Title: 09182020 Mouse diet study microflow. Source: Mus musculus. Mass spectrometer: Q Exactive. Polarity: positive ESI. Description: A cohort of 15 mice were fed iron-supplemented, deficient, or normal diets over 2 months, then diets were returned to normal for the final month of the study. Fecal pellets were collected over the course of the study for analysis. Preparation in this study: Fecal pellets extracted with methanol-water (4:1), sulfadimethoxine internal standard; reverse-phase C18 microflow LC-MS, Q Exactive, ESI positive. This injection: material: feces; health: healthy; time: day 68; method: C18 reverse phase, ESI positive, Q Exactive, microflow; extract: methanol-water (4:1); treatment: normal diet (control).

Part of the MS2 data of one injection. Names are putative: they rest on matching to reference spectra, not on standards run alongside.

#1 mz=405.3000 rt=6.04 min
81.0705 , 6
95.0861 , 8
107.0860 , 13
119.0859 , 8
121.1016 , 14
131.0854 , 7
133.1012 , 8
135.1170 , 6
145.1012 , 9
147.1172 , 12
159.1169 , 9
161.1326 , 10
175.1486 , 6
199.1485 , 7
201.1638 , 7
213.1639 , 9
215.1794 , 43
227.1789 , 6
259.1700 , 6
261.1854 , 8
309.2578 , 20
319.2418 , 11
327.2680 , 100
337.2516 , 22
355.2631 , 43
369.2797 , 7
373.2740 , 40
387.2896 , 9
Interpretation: Level 3: C25H40O4 | [M+H]+ | methyl (3alpha)-3-hydroxy-12-oxocholan-24-oate or isomer | COC(=O)CCC(C)C1CCC2C3CCC4CC(O)CCC4(C)C3CC(=O)C12C.
Peak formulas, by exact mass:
81.0705: C6H9+
95.0861: C7H11+
107.0860: C8H11+
119.0859: C9H11+
131.0854: C10H11+
133.1012: C10H13+
135.1170: C10H15+
145.1012: C11H13+
147.1172: C11H15+
159.1169: C12H15+
161.1326: C12H17+
175.1486: C13H19+
199.1485: C15H19+
201.1638: C15H21+
213.1639: C16H21+
215.1794: C16H23+
227.1789: C17H23+
259.1700: C17H23O2+
309.2578: C23H33+
319.2418: C24H31+
327.2680: C23H35O+
355.2631: C24H35O2+
369.2797: C25H37O2+
373.2740: C24H37O3+
387.2896: C25H39O3+

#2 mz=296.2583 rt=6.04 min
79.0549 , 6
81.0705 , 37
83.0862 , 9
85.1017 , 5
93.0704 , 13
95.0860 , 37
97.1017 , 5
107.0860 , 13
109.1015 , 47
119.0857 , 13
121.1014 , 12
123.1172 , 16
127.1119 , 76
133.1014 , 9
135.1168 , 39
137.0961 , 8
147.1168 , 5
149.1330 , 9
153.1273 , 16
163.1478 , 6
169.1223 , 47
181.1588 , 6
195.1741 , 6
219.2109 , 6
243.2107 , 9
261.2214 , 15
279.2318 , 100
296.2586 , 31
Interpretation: Composition C18H34NO2+; not identified further.
Peak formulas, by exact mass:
79.0549: C6H7+
81.0705: C6H9+
83.0862: C6H11+
85.1017: C6H13+
93.0704: C7H9+
95.0860: C7H11+
97.1017: C7H13+
107.0860: C8H11+
109.1015: C8H13+
119.0857: C9H11+
123.1172: C9H15+
127.1119: C8H15O+
133.1014: C10H13+
135.1168: C10H15+
137.0961: C9H13O+
147.1168: C11H15+
149.1330: C11H17+
153.1273: C10H17O+
163.1478: C12H19+
169.1223: C10H17O2+
181.1588: C12H21O+
195.1741: C13H23O+
219.2109: C16H27+
243.2107: C18H27+
261.2214: C18H29O+
279.2318: C18H31O2+
296.2586: precursor

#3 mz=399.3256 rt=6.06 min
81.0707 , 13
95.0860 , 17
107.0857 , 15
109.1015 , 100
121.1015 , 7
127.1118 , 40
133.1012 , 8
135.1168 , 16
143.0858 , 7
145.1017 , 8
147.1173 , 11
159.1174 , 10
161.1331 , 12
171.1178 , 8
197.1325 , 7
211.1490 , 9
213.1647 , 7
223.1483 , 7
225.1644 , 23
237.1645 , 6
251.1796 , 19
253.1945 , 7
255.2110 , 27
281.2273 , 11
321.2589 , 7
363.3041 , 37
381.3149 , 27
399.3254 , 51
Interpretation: Composition C27H43O2+; not identified further.
Possible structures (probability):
CC(CCC1OC1(C)C)C1CCC2C3=CC=C4CC(O)CCC4(C)C3CCC21C as [M+H]+: 6%
CC(C)CCC(O)C(C)(O)C1CCC2C3=CC=C4CC(O)CCC4(C)C3CCC21C as [M+H-H2O]+: 5%
something else: 89%
Peak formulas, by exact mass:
81.0707: C6H9+
95.0860: C7H11+
107.0857: C8H11+
109.1015: C8H13+
127.1118: C8H15O+
133.1012: C10H13+
135.1168: C10H15+
143.0858: C11H11+
145.1017: C11H13+
147.1173: C11H15+
159.1174: C12H15+
161.1331: C12H17+
171.1178: C13H15+
197.1325: C15H17+
211.1490: C16H19+
213.1647: C16H21+
225.1644: C17H21+
253.1945: C19H25+
255.2110: C19H27+
281.2273: C21H29+
321.2589: C24H33+
363.3041: C27H39+
381.3149: C27H41O+
399.3254: precursor

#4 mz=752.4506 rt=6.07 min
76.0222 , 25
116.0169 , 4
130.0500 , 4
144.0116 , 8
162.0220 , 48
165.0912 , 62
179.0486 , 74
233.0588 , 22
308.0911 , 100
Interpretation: Composition C39H66N3O9S+; not identified further.
Peak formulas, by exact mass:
76.0222: C2H6NS+
130.0500: C5H8NO3+
144.0116: C5H6NO2S+
162.0220: C5H8NO3S+
165.0912: C10H13O2+
308.0911: C10H18N3O6S+

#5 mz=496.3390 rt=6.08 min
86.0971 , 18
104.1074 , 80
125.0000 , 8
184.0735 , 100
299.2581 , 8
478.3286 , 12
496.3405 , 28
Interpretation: Level 3: LPC 16:0 | C24H50NO7P | [M+H]+.
Peak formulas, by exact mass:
86.0971: C5H12N+
104.1074: C5H14NO+
125.0000: C2H6O4P+
184.0735: C5H15NO4P+
299.2581: C18H35O3+
478.3286: C24H49NO6P+
496.3405: precursor

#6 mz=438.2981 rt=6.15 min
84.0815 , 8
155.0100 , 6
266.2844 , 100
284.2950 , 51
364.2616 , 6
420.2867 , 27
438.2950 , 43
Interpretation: C21H44NO6P, seen as [M+H]+: LPE O-16:1. Double-bond position and branching are not determined. Class: ether lysophosphatidylethanolamine.
Peak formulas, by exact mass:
84.0815: C5H10N+
155.0100: C3H8O5P+
266.2844: C18H36N+
284.2950: C18H38NO+
364.2616: C18H39NO4P+
420.2867: C21H43NO5P+
438.2950: precursor

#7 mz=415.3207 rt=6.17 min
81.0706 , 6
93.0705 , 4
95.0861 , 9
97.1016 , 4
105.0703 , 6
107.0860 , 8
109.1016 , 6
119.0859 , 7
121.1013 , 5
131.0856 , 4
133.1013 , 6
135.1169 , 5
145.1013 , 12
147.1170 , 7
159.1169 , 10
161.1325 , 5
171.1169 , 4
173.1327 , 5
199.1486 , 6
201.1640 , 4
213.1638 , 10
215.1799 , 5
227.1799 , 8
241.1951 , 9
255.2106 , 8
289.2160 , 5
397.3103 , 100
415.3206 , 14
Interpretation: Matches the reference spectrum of trihydroxycholestanoic acid. Formula C27H46O5, ion [M+H-2H2O]+, structure CC(CCCC(C)C1CCC2C3C(O)CC4CC(O)CCC4(C)C3CC(O)C12C)C(=O)O.
Peak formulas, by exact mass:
95.0861: C7H11+
105.0703: C8H9+
107.0860: C8H11+
109.1016: C8H13+
119.0859: C9H11+
131.0856: C10H11+
133.1013: C10H13+
135.1169: C10H15+
145.1013: C11H13+
147.1170: C11H15+
159.1169: C12H15+
161.1325: C12H17+
171.1169: C13H15+
173.1327: C13H17+
199.1486: C15H19+
201.1640: C15H21+
213.1638: C16H21+
215.1799: C16H23+
227.1799: C17H23+
241.1951: C18H25+
255.2106: C19H27+
289.2160: C19H29O2+
397.3103: C27H41O2+
415.3206: precursor

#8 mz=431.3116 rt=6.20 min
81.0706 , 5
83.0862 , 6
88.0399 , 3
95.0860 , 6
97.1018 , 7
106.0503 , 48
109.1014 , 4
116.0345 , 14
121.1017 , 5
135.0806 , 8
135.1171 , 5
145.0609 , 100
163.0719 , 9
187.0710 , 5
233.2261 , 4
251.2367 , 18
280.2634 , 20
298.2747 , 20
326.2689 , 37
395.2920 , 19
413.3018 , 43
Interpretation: Ion C22H43N2O6+, likely [M+H]+ of C22H42N2O6; structure open.
Possible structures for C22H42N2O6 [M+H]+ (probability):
N-3-hydroxy-13-methyl-hexadecanoyl glycyl-serine, CC(C)CCCCCCCCCCCC(O)CC(=O)NCC(=O)NC(CO)C(=O)O: 30%
CCCCCCCCCCCCCCC(O)CC(=O)NCC(=O)NC(CO)C(=O)O (in silico): 3%
CCCC(C)CCCCCCCCCC(O)CC(=O)NCC(=O)NC(CO)C(=O)O: 3%
something else: 64%
Peak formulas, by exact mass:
81.0706: C6H9+
83.0862: C6H11+
95.0860: C7H11+
97.1018: C7H13+
106.0503: C3H8NO3+
116.0345: C4H6NO3+
135.0806: C9H11O+
135.1171: C10H15+
145.0609: C5H9N2O3+
163.0719: C5H11N2O4+
187.0710: C7H11N2O4+
251.2367: C17H31O+
280.2634: C18H34NO+
298.2747: C18H36NO2+
326.2689: C19H36NO3+
395.2920: C22H39N2O4+
413.3018: C22H41N2O5+

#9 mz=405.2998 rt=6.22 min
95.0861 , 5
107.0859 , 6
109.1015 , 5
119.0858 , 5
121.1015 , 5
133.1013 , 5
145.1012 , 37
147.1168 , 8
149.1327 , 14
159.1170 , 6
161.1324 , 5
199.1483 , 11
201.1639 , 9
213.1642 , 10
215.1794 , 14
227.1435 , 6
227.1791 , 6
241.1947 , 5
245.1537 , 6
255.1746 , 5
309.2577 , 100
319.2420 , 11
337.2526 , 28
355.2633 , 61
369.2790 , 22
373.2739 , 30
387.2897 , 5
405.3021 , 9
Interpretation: methyl (3alpha)-3-hydroxy-12-oxocholan-24-oate, C25H40O4, [M+H]+, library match (level 2). SMILES COC(=O)CCC(C)C1CCC2C3CCC4CC(O)CCC4(C)C3CC(=O)C12C. Class: Steroids and steroid derivatives.
Peak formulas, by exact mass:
95.0861: C7H11+
107.0859: C8H11+
109.1015: C8H13+
119.0858: C9H11+
133.1013: C10H13+
145.1012: C11H13+
147.1168: C11H15+
149.1327: C11H17+
159.1170: C12H15+
161.1324: C12H17+
199.1483: C15H19+
201.1639: C15H21+
213.1642: C16H21+
215.1794: C16H23+
227.1791: C17H23+
241.1947: C18H25+
245.1537: C16H21O2+
309.2577: C23H33+
319.2420: C24H31+
337.2526: C24H33O+
355.2633: C24H35O2+
369.2790: C25H37O2+
373.2739: C24H37O3+
387.2897: C25H39O3+
405.3021: precursor

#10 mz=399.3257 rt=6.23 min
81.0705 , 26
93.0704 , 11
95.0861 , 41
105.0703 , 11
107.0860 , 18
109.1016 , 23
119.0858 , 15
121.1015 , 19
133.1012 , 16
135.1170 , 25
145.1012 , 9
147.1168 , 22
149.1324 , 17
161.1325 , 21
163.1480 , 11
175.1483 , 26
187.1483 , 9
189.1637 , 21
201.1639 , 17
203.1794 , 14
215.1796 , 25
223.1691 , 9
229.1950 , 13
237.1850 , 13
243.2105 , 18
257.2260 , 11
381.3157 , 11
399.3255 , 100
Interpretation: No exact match. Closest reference: ChenoDeoxyCholic acid, CC(CCC(=O)O)C1CCC2C3C(O)CC4CC(O)CCC4(C)C3CCC12C ([M+H-2H2O]+ 357.2788), shifted by +42.0470 (+C3H6). 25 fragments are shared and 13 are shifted. That gives C27H43O2+.
Peak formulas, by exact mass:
81.0705: C6H9+
93.0704: C7H9+
95.0861: C7H11+
105.0703: C8H9+
107.0860: C8H11+
109.1016: C8H13+
119.0858: C9H11+
133.1012: C10H13+
135.1170: C10H15+
145.1012: C11H13+
147.1168: C11H15+
149.1324: C11H17+
161.1325: C12H17+
163.1480: C12H19+
175.1483: C13H19+
187.1483: C14H19+
189.1637: C14H21+
201.1639: C15H21+
203.1794: C15H23+
215.1796: C16H23+
223.1691: C14H23O2+
229.1950: C17H25+
237.1850: C15H25O2+
243.2105: C18H27+
257.2260: C19H29+
381.3157: C27H41O+
399.3255: precursor

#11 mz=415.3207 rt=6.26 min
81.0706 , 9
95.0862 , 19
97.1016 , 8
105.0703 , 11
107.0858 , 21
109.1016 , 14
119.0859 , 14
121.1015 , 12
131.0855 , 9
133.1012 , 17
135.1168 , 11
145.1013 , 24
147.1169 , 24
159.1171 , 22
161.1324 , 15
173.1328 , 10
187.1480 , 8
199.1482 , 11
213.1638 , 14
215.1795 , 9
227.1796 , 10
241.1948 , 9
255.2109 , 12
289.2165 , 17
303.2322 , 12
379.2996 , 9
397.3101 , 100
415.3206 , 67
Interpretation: Composition C27H43O3+; not identified further.
Peak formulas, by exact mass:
81.0706: C6H9+
95.0862: C7H11+
97.1016: C7H13+
105.0703: C8H9+
107.0858: C8H11+
109.1016: C8H13+
119.0859: C9H11+
131.0855: C10H11+
133.1012: C10H13+
135.1168: C10H15+
145.1013: C11H13+
147.1169: C11H15+
159.1171: C12H15+
161.1324: C12H17+
173.1328: C13H17+
187.1480: C14H19+
199.1482: C15H19+
213.1638: C16H21+
215.1795: C16H23+
227.1796: C17H23+
241.1948: C18H25+
255.2109: C19H27+
289.2165: C19H29O2+
303.2322: C20H31O2+
379.2996: C27H39O+
397.3101: C27H41O2+
415.3206: precursor

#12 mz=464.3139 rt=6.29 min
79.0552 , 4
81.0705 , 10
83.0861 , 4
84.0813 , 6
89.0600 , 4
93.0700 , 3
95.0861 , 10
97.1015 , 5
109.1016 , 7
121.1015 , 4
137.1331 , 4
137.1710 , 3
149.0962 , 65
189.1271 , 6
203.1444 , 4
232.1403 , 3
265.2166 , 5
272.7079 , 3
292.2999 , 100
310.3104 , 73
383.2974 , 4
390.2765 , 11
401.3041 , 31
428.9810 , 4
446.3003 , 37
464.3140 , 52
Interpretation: C23H46NO6P, [M+H]+: LPE O-18:2 or an isomer (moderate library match). Double-bond position and branching are not determined.
Peak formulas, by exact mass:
79.0552: C6H7+
81.0705: C6H9+
83.0861: C6H11+
84.0813: C5H10N+
93.0700: C7H9+
95.0861: C7H11+
97.1015: C7H13+
109.1016: C8H13+
292.2999: C20H38N+
310.3104: C20H40NO+
390.2765: C20H41NO4P+
464.3140: precursor

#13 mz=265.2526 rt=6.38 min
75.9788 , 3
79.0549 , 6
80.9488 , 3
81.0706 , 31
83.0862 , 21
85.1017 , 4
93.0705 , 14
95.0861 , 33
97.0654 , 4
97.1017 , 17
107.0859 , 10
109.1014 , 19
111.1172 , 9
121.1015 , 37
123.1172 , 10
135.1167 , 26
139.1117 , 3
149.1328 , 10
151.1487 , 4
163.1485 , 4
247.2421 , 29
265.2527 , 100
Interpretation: Composition C18H33O+; not identified further. Class: Fatty Acyls.
Peak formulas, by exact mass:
79.0549: C6H7+
81.0706: C6H9+
83.0862: C6H11+
85.1017: C6H13+
93.0705: C7H9+
95.0861: C7H11+
97.0654: C6H9O+
97.1017: C7H13+
107.0859: C8H11+
109.1014: C8H13+
111.1172: C8H15+
123.1172: C9H15+
135.1167: C10H15+
139.1117: C9H15O+
149.1328: C11H17+
151.1487: C11H19+
163.1485: C12H19+
247.2421: C18H31+
265.2527: precursor

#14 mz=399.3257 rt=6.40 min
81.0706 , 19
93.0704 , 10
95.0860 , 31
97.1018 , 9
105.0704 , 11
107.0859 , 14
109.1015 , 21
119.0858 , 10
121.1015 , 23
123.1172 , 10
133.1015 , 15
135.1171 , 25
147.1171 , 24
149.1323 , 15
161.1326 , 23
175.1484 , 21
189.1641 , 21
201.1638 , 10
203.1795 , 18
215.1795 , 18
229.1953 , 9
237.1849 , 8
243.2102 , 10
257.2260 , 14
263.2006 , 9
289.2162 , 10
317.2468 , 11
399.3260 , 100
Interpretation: Level 3: related to the [M+H-2H2O]+ ion of ChenoDeoxyCholic acid, CC(CCC(=O)O)C1CCC2C3C(O)CC4CC(O)CCC4(C)C3CCC12C, with +C3H6 (+42.0470 Da). 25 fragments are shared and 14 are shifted. That gives C27H43O2+.
Peak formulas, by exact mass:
81.0706: C6H9+
93.0704: C7H9+
95.0860: C7H11+
97.1018: C7H13+
105.0704: C8H9+
107.0859: C8H11+
109.1015: C8H13+
119.0858: C9H11+
123.1172: C9H15+
133.1015: C10H13+
135.1171: C10H15+
147.1171: C11H15+
149.1323: C11H17+
161.1326: C12H17+
175.1484: C13H19+
189.1641: C14H21+
201.1638: C15H21+
203.1795: C15H23+
215.1795: C16H23+
229.1953: C17H25+
237.1849: C15H25O2+
243.2102: C18H27+
257.2260: C19H29+
263.2006: C17H27O2+
289.2162: C19H29O2+
399.3260: precursor

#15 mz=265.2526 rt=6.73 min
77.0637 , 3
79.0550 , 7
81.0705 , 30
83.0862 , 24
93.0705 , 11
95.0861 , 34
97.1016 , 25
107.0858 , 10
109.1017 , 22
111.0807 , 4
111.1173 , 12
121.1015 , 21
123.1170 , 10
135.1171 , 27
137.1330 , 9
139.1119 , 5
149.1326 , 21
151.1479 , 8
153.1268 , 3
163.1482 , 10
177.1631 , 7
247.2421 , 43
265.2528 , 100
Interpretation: Composition C18H33O+; not identified further. Class: Fatty Acyls.
Peak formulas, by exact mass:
79.0550: C6H7+
81.0705: C6H9+
83.0862: C6H11+
93.0705: C7H9+
95.0861: C7H11+
97.1016: C7H13+
107.0858: C8H11+
109.1017: C8H13+
111.0807: C7H11O+
111.1173: C8H15+
123.1170: C9H15+
135.1171: C10H15+
137.1330: C10H17+
139.1119: C9H15O+
149.1326: C11H17+
151.1479: C11H19+
153.1268: C10H17O+
163.1482: C12H19+
177.1631: C13H21+
247.2421: C18H31+
265.2528: precursor

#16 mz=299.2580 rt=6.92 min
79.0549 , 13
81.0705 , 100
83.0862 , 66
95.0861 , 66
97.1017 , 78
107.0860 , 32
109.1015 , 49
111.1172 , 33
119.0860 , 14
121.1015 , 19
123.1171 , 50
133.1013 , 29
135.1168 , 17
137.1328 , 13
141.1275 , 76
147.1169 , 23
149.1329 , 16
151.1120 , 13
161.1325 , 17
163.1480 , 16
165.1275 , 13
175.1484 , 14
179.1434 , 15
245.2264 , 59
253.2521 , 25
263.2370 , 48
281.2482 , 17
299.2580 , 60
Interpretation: Composition C18H35O3+; not identified further.
Peak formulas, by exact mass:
79.0549: C6H7+
81.0705: C6H9+
83.0862: C6H11+
95.0861: C7H11+
97.1017: C7H13+
107.0860: C8H11+
109.1015: C8H13+
111.1172: C8H15+
119.0860: C9H11+
123.1171: C9H15+
133.1013: C10H13+
135.1168: C10H15+
137.1328: C10H17+
141.1275: C9H17O+
147.1169: C11H15+
149.1329: C11H17+
151.1120: C10H15O+
161.1325: C12H17+
163.1480: C12H19+
245.2264: C18H29+
253.2521: C17H33O+
263.2370: C18H31O+
281.2482: C18H33O2+
299.2580: precursor

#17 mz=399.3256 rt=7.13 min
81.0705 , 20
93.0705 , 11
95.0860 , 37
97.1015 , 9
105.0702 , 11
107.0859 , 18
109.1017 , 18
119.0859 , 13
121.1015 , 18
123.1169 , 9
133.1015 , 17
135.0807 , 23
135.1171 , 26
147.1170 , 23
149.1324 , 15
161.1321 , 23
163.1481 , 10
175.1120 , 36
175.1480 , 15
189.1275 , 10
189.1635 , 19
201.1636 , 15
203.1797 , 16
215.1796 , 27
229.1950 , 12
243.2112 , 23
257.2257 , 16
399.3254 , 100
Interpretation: Level 3: related to the [M+H-2H2O]+ ion of ChenoDeoxyCholic acid, CC(CCC(=O)O)C1CCC2C3C(O)CC4CC(O)CCC4(C)C3CCC12C, with +C3H6 (+42.0470 Da). (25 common, 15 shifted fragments) Ion formula C27H43O2+. Treat the relationship as a lead only.
Peak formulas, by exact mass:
81.0705: C6H9+
93.0705: C7H9+
95.0860: C7H11+
97.1015: C7H13+
105.0702: C8H9+
107.0859: C8H11+
109.1017: C8H13+
119.0859: C9H11+
123.1169: C9H15+
133.1015: C10H13+
135.1171: C10H15+
147.1170: C11H15+
149.1324: C11H17+
161.1321: C12H17+
163.1481: C12H19+
175.1480: C13H19+
189.1635: C14H21+
201.1636: C15H21+
203.1797: C15H23+
215.1796: C16H23+
229.1950: C17H25+
243.2112: C18H27+
399.3254: precursor

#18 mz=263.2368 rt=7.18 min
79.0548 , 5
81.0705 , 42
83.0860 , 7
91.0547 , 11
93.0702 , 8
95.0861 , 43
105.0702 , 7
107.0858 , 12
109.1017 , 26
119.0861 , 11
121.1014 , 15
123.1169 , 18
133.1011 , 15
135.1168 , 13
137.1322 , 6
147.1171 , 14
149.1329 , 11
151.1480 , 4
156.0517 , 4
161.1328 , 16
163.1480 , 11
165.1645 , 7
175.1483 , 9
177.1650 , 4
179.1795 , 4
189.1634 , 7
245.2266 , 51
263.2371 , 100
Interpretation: Composition C18H31O+; not identified further. Class: Fatty Acyls. Possibly formed in the source.
Peak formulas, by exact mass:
79.0548: C6H7+
81.0705: C6H9+
83.0860: C6H11+
91.0547: C7H7+
93.0702: C7H9+
95.0861: C7H11+
105.0702: C8H9+
107.0858: C8H11+
109.1017: C8H13+
119.0861: C9H11+
123.1169: C9H15+
133.1011: C10H13+
135.1168: C10H15+
137.1322: C10H17+
147.1171: C11H15+
149.1329: C11H17+
151.1480: C11H19+
161.1328: C12H17+
163.1480: C12H19+
165.1645: C12H21+
175.1483: C13H19+
177.1650: C13H21+
179.1795: C13H23+
189.1634: C14H21+
245.2266: C18H29+
263.2371: precursor

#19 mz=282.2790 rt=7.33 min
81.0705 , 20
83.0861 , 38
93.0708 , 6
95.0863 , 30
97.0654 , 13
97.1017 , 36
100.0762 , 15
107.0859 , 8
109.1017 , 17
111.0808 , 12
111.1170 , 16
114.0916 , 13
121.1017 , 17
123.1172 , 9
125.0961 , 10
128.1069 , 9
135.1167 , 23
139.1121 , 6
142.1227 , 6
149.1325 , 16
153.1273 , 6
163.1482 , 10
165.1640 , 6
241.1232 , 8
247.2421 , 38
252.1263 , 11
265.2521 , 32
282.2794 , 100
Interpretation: [M+H]+ of FA 18:1 amide, C18H35NO; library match, given at the level the spectrum supports.
Peak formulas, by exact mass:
81.0705: C6H9+
83.0861: C6H11+
93.0708: C7H9+
95.0863: C7H11+
97.0654: C6H9O+
97.1017: C7H13+
100.0762: C5H10NO+
107.0859: C8H11+
109.1017: C8H13+
111.0808: C7H11O+
111.1170: C8H15+
114.0916: C6H12NO+
123.1172: C9H15+
125.0961: C8H13O+
128.1069: C7H14NO+
135.1167: C10H15+
139.1121: C9H15O+
142.1227: C8H16NO+
149.1325: C11H17+
153.1273: C10H17O+
165.1640: C12H21+
247.2421: C18H31+
265.2521: C18H33O+
282.2794: precursor

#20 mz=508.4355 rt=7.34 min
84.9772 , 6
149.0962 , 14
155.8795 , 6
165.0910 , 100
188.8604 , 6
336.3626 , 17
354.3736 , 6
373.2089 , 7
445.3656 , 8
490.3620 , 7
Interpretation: Composition C31H58NO4+; not identified further.
Peak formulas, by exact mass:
149.0962: C10H13O+
165.0910: C10H13O2+
336.3626: C23H46N+
354.3736: C23H48NO+

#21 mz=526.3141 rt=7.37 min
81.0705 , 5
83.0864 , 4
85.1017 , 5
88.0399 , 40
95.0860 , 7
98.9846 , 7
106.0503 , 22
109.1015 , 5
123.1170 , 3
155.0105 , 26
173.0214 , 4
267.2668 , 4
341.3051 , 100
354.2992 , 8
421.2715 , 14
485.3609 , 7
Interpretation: Tentative: LPS 18:0 (C24H48NO9P, [M+H]+).
Peak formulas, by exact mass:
95.0860: C7H11+
98.9846: H4O4P+
106.0503: C3H8NO3+
109.1015: C8H13+
123.1170: C9H15+
155.0105: C3H8O5P+
173.0214: C3H10O6P+
341.3051: C21H41O3+
421.2715: C21H42O6P+

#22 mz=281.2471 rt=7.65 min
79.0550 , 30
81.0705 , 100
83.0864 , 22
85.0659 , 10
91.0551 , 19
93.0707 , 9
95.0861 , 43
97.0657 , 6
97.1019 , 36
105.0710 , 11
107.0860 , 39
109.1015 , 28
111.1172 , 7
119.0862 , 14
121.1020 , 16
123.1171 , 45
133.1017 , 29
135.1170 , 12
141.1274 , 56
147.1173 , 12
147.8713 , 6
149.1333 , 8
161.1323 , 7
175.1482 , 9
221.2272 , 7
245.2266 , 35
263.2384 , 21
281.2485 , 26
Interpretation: Composition C18H33O2+; not identified further. Class: Fatty Acyls.
Peak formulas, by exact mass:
79.0550: C6H7+
81.0705: C6H9+
83.0864: C6H11+
91.0551: C7H7+
93.0707: C7H9+
95.0861: C7H11+
97.0657: C6H9O+
97.1019: C7H13+
105.0710: C8H9+
107.0860: C8H11+
109.1015: C8H13+
111.1172: C8H15+
119.0862: C9H11+
123.1171: C9H15+
133.1017: C10H13+
135.1170: C10H15+
141.1274: C9H17O+
147.1173: C11H15+
149.1333: C11H17+
221.2272: C16H29+
245.2266: C18H29+
281.2485: precursor
